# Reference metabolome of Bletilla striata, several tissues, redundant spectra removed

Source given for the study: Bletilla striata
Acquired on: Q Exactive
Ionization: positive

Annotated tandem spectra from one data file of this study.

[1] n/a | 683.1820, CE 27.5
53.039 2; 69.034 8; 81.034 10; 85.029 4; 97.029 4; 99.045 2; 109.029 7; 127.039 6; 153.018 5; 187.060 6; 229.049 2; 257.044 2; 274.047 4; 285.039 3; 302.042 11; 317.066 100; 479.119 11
C30H35O18+; most likely C30H34O18 as [M+H]+. No structure assigned. Class: Flavonoids.
Assigned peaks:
  479.119 C22H23O12+
  317.066 C16H13O7+
  302.042 C15H10O7+•
  187.060 C8H11O5+
  153.018 C7H5O4+
  127.039 C6H7O3+
  109.029 C6H5O2+
  97.029 C5H5O2+
  85.029 C4H5O2+
  81.034 C5H5O+
  69.034 C4H5O+

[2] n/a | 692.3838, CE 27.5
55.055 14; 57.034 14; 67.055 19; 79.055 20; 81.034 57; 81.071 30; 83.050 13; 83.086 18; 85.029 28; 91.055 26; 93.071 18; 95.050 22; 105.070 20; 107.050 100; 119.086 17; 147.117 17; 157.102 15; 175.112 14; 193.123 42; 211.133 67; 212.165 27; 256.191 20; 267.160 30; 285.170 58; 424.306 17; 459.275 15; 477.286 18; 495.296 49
Ion formula C33H58NO14+; adduct and structure open.
Assigned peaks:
  495.296 C27H43O8+ loss of C6H15NO6
  285.170 C15H25O5+
  267.160 C15H23O4+
  256.191 C14H26NO3+
  212.165 C12H22NO2+
  211.133 C12H19O3+
  193.123 C12H17O2+
  175.112 C12H15O+
  157.102 C12H13+
  147.117 C11H15+
  119.086 C9H11+
  107.050 C7H7O+
  105.070 C8H9+
  95.050 C6H7O+
  93.071 C7H9+
  91.055 C7H7+
  85.029 C4H5O2+
  83.086 C6H11+
  83.050 C5H7O+
  81.071 C6H9+
  81.034 C5H5O+
  79.055 C6H7+
  67.055 C5H7+
  57.034 C3H5O+
  55.055 C4H7+

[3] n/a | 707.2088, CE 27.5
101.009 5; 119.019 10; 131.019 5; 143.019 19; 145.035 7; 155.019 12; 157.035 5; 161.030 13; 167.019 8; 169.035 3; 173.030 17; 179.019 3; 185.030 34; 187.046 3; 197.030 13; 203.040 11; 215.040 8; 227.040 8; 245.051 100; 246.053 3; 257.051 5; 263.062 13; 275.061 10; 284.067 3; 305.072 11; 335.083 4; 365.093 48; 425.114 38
Unassigned.

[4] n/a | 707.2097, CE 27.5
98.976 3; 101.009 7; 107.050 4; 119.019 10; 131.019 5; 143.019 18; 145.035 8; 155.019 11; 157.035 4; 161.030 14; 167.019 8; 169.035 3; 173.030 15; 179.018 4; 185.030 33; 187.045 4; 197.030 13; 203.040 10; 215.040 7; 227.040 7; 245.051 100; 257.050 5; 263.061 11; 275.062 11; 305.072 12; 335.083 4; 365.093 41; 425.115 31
No annotation.

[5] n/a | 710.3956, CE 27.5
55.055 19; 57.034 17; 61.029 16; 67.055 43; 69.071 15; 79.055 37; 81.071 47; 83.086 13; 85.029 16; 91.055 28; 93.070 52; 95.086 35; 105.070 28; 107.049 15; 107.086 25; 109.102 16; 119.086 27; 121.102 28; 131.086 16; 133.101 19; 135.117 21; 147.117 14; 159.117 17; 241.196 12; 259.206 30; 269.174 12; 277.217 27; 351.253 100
C33H60NO15+; most likely C33H56O15 as [M+NH4]+. No structure assigned.
Assigned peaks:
  351.253 C21H35O4+
  277.217 C18H29O2+
  259.206 C18H27O+
  241.196 C18H25+
  159.117 C12H15+
  147.117 C11H15+
  135.117 C10H15+
  133.101 C10H13+
  131.086 C10H11+
  121.102 C9H13+
  119.086 C9H11+
  109.102 C8H13+
  107.086 C8H11+
  107.049 C7H7O+
  105.070 C8H9+
  95.086 C7H11+
  93.070 C7H9+
  91.055 C7H7+
  85.029 C4H5O2+
  83.086 C6H11+
  81.071 C6H9+
  79.055 C6H7+
  69.071 C5H9+
  67.055 C5H7+
  61.029 C2H5O2+
  57.034 C3H5O+
  55.055 C4H7+
